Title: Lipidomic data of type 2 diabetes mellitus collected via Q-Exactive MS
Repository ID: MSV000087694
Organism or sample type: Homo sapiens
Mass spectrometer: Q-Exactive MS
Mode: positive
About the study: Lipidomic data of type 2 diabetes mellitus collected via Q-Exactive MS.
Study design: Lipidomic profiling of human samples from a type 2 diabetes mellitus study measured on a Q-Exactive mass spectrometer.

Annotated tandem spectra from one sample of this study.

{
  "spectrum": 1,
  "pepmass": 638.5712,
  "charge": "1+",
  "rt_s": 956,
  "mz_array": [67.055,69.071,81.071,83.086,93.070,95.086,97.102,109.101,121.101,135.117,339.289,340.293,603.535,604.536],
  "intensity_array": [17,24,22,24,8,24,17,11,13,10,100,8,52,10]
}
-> [M+NH4]+ of DG 18:1_18:1, C39H72O5 (rule-based lipid annotation).
Peak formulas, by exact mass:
m/z 135.117 C10H15+
m/z 121.101 C9H13+
m/z 109.101 C8H13+
m/z 97.102 C7H13+
m/z 95.086 C7H11+
m/z 93.070 C7H9+
m/z 83.086 C6H11+
m/z 81.071 C6H9+
m/z 69.071 C5H9+
m/z 67.055 C5H7+

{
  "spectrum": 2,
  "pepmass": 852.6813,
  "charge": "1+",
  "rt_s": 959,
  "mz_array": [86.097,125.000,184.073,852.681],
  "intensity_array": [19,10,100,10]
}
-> Level 3: PC O-42:4 | C50H94NO7P | [M+H]+.
Peak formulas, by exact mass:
m/z 852.681 C50H95NO7P+ (precursor)
m/z 184.073 C5H15NO4P+
m/z 125.000 C2H6O4P+
m/z 86.097 C5H12N+

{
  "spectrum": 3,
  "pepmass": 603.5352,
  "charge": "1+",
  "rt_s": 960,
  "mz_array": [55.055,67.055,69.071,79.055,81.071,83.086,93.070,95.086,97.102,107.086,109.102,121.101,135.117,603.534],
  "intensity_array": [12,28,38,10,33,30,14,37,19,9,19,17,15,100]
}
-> Likely formula C39H72O5 ([M+H-H2O]+, ion C39H71O4+).
Peak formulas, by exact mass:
m/z 603.534 C39H71O4+ (precursor)
m/z 135.117 C10H15+
m/z 121.101 C9H13+
m/z 109.102 C8H13+
m/z 107.086 C8H11+
m/z 97.102 C7H13+
m/z 95.086 C7H11+
m/z 93.070 C7H9+
m/z 83.086 C6H11+
m/z 81.071 C6H9+
m/z 79.055 C6H7+
m/z 69.071 C5H9+
m/z 67.055 C5H7+
m/z 55.055 C4H7+

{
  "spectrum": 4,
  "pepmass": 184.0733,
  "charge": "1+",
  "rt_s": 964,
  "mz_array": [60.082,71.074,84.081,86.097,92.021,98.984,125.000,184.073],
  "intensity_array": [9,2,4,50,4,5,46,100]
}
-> The ion is C5H15NO4P+.
Peak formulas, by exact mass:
m/z 184.073 C5H15NO4P+ (precursor)
m/z 125.000 C2H6O4P+ (loss of C3H9N)
m/z 98.984 H4O4P+ (loss of C5H11N)
m/z 86.097 C5H12N+ (loss of H3PO4)
m/z 84.081 C5H10N+ (loss of H5O4P)
m/z 60.082 C3H10N+

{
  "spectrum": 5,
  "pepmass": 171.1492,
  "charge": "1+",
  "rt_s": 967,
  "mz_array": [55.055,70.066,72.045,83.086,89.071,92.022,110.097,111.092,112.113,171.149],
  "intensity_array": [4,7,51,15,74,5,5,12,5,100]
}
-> Likely formula C9H18N2O ([M+H]+, ion C9H19N2O+).
Peak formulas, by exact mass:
m/z 171.149 C9H19N2O+ (precursor)
m/z 112.113 C7H14N+ (loss of C2H5NO)
m/z 111.092 C6H11N2+ (loss of C3H8O)
m/z 110.097 C7H12N+ (loss of C2H7NO)
m/z 89.071 C3H9N2O+ (loss of C6H10)
m/z 83.086 C6H11+ (loss of C3H8N2O)
m/z 72.045 C3H6NO+ (loss of C6H13N)
m/z 70.066 C4H8N+
m/z 55.055 C4H7+
Chance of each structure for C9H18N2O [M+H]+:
0.28 3-Cyclohexyl-1,1-dimethylurea, CN(C)C(=O)NC1CCCCC1
0.72 none of these

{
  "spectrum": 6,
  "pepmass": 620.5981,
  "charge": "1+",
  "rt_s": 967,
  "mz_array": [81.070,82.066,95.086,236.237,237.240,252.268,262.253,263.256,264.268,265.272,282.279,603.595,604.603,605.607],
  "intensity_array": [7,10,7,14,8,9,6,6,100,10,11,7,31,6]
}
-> Level 3: Cer 18:1;O2/22:1 | C40H77NO3 | [M+H]+.
Peak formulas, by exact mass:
m/z 95.086 C7H11+
m/z 82.066 C5H8N+
m/z 81.070 C6H9+

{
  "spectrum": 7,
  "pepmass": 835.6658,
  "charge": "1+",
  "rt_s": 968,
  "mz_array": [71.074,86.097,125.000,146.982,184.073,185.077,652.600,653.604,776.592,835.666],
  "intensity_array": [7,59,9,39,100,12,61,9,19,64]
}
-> The ion is C47H93N2NaO6P+.
Peak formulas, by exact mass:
m/z 835.666 C47H93N2NaO6P+ (precursor)
m/z 86.097 C5H12N+

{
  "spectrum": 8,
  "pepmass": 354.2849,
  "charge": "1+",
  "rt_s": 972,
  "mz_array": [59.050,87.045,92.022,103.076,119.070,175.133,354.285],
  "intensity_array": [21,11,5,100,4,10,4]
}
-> Likely formula C17H36O6 ([M+NH4]+, ion C17H40NO6+).
Peak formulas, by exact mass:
m/z 354.285 C17H40NO6+ (precursor)
m/z 175.133 C9H19O3+
m/z 119.070 C5H11O3+
m/z 103.076 C5H11O2+
m/z 87.045 C4H7O2+
m/z 59.050 C3H7O+
Chance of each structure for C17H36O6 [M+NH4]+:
0.42 CCCCOCCOCCOCOCCOCCOCCCC
0.58 none of these

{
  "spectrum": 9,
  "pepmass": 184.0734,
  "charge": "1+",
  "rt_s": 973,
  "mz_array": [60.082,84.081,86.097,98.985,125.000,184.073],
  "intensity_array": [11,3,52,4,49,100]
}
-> The ion is C5H15NO4P+. May be an in-source fragment.
Peak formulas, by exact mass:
m/z 184.073 C5H15NO4P+ (precursor)
m/z 125.000 C2H6O4P+ (loss of C3H9N)
m/z 98.985 H4O4P+ (loss of C5H11N)
m/z 86.097 C5H12N+ (loss of H3PO4)
m/z 84.081 C5H10N+ (loss of H5O4P)
m/z 60.082 C3H10N+

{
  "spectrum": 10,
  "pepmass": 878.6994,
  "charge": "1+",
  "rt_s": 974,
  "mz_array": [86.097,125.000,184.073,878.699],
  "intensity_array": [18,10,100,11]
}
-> ether phosphatidylcholine; PC O-44:5; C52H96NO7P; [M+H]+.
Peak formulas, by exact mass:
m/z 878.699 C52H97NO7P+ (precursor)
m/z 184.073 C5H15NO4P+
m/z 125.000 C2H6O4P+
m/z 86.097 C5H12N+

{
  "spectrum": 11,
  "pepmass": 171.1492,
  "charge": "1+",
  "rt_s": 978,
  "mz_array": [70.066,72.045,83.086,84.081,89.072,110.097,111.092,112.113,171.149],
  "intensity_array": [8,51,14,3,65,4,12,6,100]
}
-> Likely formula C9H18N2O ([M+H]+, ion C9H19N2O+).
Peak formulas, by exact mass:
m/z 171.149 C9H19N2O+ (precursor)
m/z 112.113 C7H14N+ (loss of C2H5NO)
m/z 111.092 C6H11N2+ (loss of C3H8O)
m/z 110.097 C7H12N+ (loss of C2H7NO)
m/z 89.072 C3H9N2O+ (loss of C6H10)
m/z 84.081 C5H10N+ (loss of C4H9NO)
m/z 83.086 C6H11+ (loss of C3H8N2O)
m/z 72.045 C3H6NO+ (loss of C6H13N)
m/z 70.066 C4H8N+
Chance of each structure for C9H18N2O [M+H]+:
0.28 3-Cyclohexyl-1,1-dimethylurea, CN(C)C(=O)NC1CCCCC1
0.72 none of these

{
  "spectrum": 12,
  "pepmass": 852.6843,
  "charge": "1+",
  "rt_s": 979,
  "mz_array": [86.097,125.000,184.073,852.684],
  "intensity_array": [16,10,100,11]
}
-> ether phosphatidylcholine; PC O-42:4; C50H94NO7P; [M+H]+.
Peak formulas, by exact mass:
m/z 852.684 C50H95NO7P+ (precursor)
m/z 184.073 C5H15NO4P+
m/z 125.000 C2H6O4P+
m/z 86.097 C5H12N+

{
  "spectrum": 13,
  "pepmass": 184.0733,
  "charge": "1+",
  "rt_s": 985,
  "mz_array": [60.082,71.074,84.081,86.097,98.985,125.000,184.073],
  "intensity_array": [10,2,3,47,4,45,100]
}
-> The ion is C5H15NO4P+.
Peak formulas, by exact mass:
m/z 184.073 C5H15NO4P+ (precursor)
m/z 125.000 C2H6O4P+ (loss of C3H9N)
m/z 98.985 H4O4P+ (loss of C5H11N)
m/z 86.097 C5H12N+ (loss of H3PO4)
m/z 84.081 C5H10N+ (loss of H5O4P)
m/z 60.082 C3H10N+

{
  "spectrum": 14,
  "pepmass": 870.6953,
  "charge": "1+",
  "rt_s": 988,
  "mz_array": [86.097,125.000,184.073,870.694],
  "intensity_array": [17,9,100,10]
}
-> PC 42:2, C50H96NO8P, [M+H]+; phosphatidylcholine by its class-specific fragments. Only the total of carbons and double bonds is known.
Peak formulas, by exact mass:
m/z 870.694 C50H97NO8P+ (precursor)
m/z 184.073 C5H15NO4P+
m/z 125.000 C2H6O4P+
m/z 86.097 C5H12N+

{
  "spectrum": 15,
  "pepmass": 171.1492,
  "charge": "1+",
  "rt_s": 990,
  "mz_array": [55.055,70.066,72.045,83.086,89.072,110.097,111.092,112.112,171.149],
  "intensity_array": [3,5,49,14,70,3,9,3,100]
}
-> Likely formula C9H18N2O ([M+H]+, ion C9H19N2O+).
Peak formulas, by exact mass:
m/z 171.149 C9H19N2O+ (precursor)
m/z 112.112 C7H14N+ (loss of C2H5NO)
m/z 111.092 C6H11N2+ (loss of C3H8O)
m/z 110.097 C7H12N+ (loss of C2H7NO)
m/z 89.072 C3H9N2O+ (loss of C6H10)
m/z 83.086 C6H11+ (loss of C3H8N2O)
m/z 72.045 C3H6NO+ (loss of C6H13N)
m/z 70.066 C4H8N+
m/z 55.055 C4H7+
Chance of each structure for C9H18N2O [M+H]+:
0.28 3-Cyclohexyl-1,1-dimethylurea, CN(C)C(=O)NC1CCCCC1
0.72 none of these

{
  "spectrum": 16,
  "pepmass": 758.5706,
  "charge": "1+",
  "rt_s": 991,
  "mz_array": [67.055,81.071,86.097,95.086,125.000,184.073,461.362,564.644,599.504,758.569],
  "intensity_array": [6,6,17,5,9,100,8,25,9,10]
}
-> Fragments are those of a phosphatidylcholine. Mass fits PC 34:2, C42H80NO8P, as [M+H]+.
Peak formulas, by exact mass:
m/z 758.569 C42H81NO8P+ (precursor)
m/z 599.504 C39H67O4+
m/z 184.073 C5H15NO4P+
m/z 125.000 C2H6O4P+
m/z 95.086 C7H11+
m/z 86.097 C5H12N+
m/z 81.071 C6H9+
m/z 67.055 C5H7+

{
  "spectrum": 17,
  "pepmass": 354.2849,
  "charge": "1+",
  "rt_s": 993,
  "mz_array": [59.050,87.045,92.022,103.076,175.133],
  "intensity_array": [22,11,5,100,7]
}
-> Likely formula C17H36O6 ([M+NH4]+, ion C17H40NO6+).
Peak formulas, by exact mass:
m/z 175.133 C9H19O3+
m/z 103.076 C5H11O2+
m/z 87.045 C4H7O2+
m/z 59.050 C3H7O+
Chance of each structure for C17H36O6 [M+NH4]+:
0.42 CCCCOCCOCCOCOCCOCCOCCCC
0.58 none of these

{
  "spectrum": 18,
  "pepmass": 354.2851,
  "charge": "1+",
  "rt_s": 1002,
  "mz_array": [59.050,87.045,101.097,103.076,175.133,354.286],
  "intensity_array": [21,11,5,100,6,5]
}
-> Likely formula C17H36O6 ([M+NH4]+, ion C17H40NO6+). Class: Organooxygen compounds.
Peak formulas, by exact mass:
m/z 354.286 C17H40NO6+ (precursor)
m/z 175.133 C9H19O3+
m/z 103.076 C5H11O2+
m/z 101.097 C6H13O+
m/z 87.045 C4H7O2+
m/z 59.050 C3H7O+
Chance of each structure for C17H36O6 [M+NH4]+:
0.42 CCCCOCCOCCOCOCCOCCOCCCC
0.58 none of these

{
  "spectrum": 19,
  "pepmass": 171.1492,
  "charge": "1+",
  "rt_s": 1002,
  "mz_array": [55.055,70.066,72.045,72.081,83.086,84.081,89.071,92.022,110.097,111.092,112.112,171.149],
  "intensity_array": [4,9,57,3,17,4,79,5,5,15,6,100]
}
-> Likely formula C9H18N2O ([M+H]+, ion C9H19N2O+).
Peak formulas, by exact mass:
m/z 171.149 C9H19N2O+ (precursor)
m/z 112.112 C7H14N+ (loss of C2H5NO)
m/z 111.092 C6H11N2+ (loss of C3H8O)
m/z 110.097 C7H12N+ (loss of C2H7NO)
m/z 89.071 C3H9N2O+ (loss of C6H10)
m/z 84.081 C5H10N+ (loss of C4H9NO)
m/z 83.086 C6H11+ (loss of C3H8N2O)
m/z 72.081 C4H10N+ (loss of C5H9NO)
m/z 72.045 C3H6NO+ (loss of C6H13N)
m/z 70.066 C4H8N+
m/z 55.055 C4H7+
Chance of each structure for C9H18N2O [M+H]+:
0.28 3-Cyclohexyl-1,1-dimethylurea, CN(C)C(=O)NC1CCCCC1
0.72 none of these

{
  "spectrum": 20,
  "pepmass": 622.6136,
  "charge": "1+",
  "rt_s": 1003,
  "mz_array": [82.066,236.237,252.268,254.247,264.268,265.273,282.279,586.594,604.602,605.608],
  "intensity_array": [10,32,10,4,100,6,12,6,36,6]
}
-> Lipid: Cer 40:1;O2 (C40H79NO3, [M+H]+).
Peak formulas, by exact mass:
m/z 586.594 C40H76NO+ (loss of 2 H2O)
m/z 82.066 C5H8N+

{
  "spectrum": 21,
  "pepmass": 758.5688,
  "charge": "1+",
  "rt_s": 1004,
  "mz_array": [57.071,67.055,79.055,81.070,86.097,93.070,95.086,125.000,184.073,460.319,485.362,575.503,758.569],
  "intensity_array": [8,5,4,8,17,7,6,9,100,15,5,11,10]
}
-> Fragments are those of a phosphatidylcholine. Mass fits PC 34:2, C42H80NO8P, as [M+H]+. Only the total of carbons and double bonds is known.
Peak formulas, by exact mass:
m/z 758.569 C42H81NO8P+ (precursor)
m/z 485.362 C24H54O7P+
m/z 460.319 C24H47NO5P+
m/z 184.073 C5H15NO4P+
m/z 125.000 C2H6O4P+
m/z 95.086 C7H11+
m/z 93.070 C7H9+
m/z 86.097 C5H12N+
m/z 81.070 C6H9+
m/z 79.055 C6H7+
m/z 67.055 C5H7+
m/z 57.071 C4H9+

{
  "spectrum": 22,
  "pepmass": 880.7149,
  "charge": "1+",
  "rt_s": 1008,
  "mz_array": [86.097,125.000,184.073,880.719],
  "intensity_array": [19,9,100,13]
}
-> Level 3: PC O-44:4 | C52H98NO7P | [M+H]+.
Peak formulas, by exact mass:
m/z 880.719 C52H99NO7P+ (precursor)
m/z 184.073 C5H15NO4P+
m/z 125.000 C2H6O4P+
m/z 86.097 C5H12N+

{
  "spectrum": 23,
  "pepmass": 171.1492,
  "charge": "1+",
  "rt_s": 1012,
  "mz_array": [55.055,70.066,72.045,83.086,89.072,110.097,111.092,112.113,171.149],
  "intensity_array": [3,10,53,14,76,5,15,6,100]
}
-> Likely formula C9H18N2O ([M+H]+, ion C9H19N2O+).
Peak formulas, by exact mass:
m/z 171.149 C9H19N2O+ (precursor)
m/z 112.113 C7H14N+ (loss of C2H5NO)
m/z 111.092 C6H11N2+ (loss of C3H8O)
m/z 110.097 C7H12N+ (loss of C2H7NO)
m/z 89.072 C3H9N2O+ (loss of C6H10)
m/z 83.086 C6H11+ (loss of C3H8N2O)
m/z 72.045 C3H6NO+ (loss of C6H13N)
m/z 70.066 C4H8N+
m/z 55.055 C4H7+
Chance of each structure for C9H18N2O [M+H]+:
0.28 3-Cyclohexyl-1,1-dimethylurea, CN(C)C(=O)NC1CCCCC1
0.72 none of these

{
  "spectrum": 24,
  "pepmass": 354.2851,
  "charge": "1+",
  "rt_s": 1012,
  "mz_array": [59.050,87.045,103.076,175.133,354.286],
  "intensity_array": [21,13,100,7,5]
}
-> Likely formula C17H36O6 ([M+NH4]+, ion C17H40NO6+).
Peak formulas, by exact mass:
m/z 354.286 C17H40NO6+ (precursor)
m/z 175.133 C9H19O3+
m/z 103.076 C5H11O2+
m/z 87.045 C4H7O2+
m/z 59.050 C3H7O+
Chance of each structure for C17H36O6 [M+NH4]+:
0.42 CCCCOCCOCCOCOCCOCCOCCCC
0.58 none of these

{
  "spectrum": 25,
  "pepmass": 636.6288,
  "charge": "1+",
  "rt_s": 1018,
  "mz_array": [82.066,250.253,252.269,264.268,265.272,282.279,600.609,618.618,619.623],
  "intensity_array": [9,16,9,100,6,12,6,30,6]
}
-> [M+H]+ of Cer 18:1;O2/23:0, C41H81NO3 (rule-based lipid annotation).
Peak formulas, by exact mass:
m/z 600.609 C41H78NO+ (loss of 2 H2O)
m/z 252.269 C17H34N+
m/z 82.066 C5H8N+

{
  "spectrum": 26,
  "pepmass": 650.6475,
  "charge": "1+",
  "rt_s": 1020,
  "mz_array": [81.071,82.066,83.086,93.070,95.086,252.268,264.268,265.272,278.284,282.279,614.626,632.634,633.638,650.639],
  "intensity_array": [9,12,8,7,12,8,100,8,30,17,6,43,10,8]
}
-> Fragments are those of a ceramide. Mass fits Cer 42:1;O2, C42H83NO3, as [M+H]+.
Peak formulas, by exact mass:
m/z 614.626 C42H80NO+ (loss of 2 H2O)
m/z 95.086 C7H11+
m/z 93.070 C7H9+
m/z 83.086 C6H11+
m/z 82.066 C5H8N+
m/z 81.071 C6H9+

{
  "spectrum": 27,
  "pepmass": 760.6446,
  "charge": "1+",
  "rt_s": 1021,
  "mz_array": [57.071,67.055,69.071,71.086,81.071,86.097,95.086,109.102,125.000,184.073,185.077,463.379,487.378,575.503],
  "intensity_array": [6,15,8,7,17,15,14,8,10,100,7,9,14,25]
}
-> Precursor ion composition C47H86NO6+; no structure assigned.
Peak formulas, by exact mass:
m/z 463.379 C29H51O4+
m/z 184.073 C9H12O4+•
m/z 109.102 C8H13+
m/z 95.086 C7H11+
m/z 86.097 C5H12N+
m/z 81.071 C6H9+
m/z 71.086 C5H11+
m/z 69.071 C5H9+
m/z 67.055 C5H7+
m/z 57.071 C4H9+

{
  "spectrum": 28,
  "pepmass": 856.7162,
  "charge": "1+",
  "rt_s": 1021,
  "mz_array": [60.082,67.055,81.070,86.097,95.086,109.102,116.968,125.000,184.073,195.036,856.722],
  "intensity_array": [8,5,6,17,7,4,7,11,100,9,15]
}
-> Lipid: PC O-42:2 (C50H98NO7P, [M+H]+).
Peak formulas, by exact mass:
m/z 856.722 C50H99NO7P+ (precursor)
m/z 184.073 C5H15NO4P+
m/z 125.000 C2H6O4P+
m/z 109.102 C8H13+
m/z 95.086 C7H11+
m/z 86.097 C5H12N+
m/z 81.070 C6H9+
m/z 67.055 C5H7+
m/z 60.082 C3H10N+

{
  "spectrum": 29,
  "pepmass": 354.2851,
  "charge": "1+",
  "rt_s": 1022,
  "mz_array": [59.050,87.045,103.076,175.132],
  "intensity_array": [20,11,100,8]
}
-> Likely formula C17H36O6 ([M+NH4]+, ion C17H40NO6+).
Peak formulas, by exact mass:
m/z 103.076 C5H11O2+
m/z 87.045 C4H7O2+
m/z 59.050 C3H7O+
Chance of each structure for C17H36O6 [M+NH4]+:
0.42 CCCCOCCOCCOCOCCOCCOCCCC
0.58 none of these

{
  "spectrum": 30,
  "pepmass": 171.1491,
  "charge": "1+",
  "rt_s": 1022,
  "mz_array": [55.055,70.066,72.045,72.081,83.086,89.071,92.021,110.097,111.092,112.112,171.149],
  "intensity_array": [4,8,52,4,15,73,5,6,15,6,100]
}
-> Likely formula C9H18N2O ([M+H]+, ion C9H19N2O+).
Peak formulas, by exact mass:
m/z 171.149 C9H19N2O+ (precursor)
m/z 112.112 C7H14N+ (loss of C2H5NO)
m/z 111.092 C6H11N2+ (loss of C3H8O)
m/z 110.097 C7H12N+ (loss of C2H7NO)
m/z 89.071 C3H9N2O+ (loss of C6H10)
m/z 83.086 C6H11+ (loss of C3H8N2O)
m/z 72.081 C4H10N+ (loss of C5H9NO)
m/z 72.045 C3H6NO+ (loss of C6H13N)
m/z 70.066 C4H8N+
m/z 55.055 C4H7+
Chance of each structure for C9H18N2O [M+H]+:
0.28 3-Cyclohexyl-1,1-dimethylurea, CN(C)C(=O)NC1CCCCC1
0.72 none of these
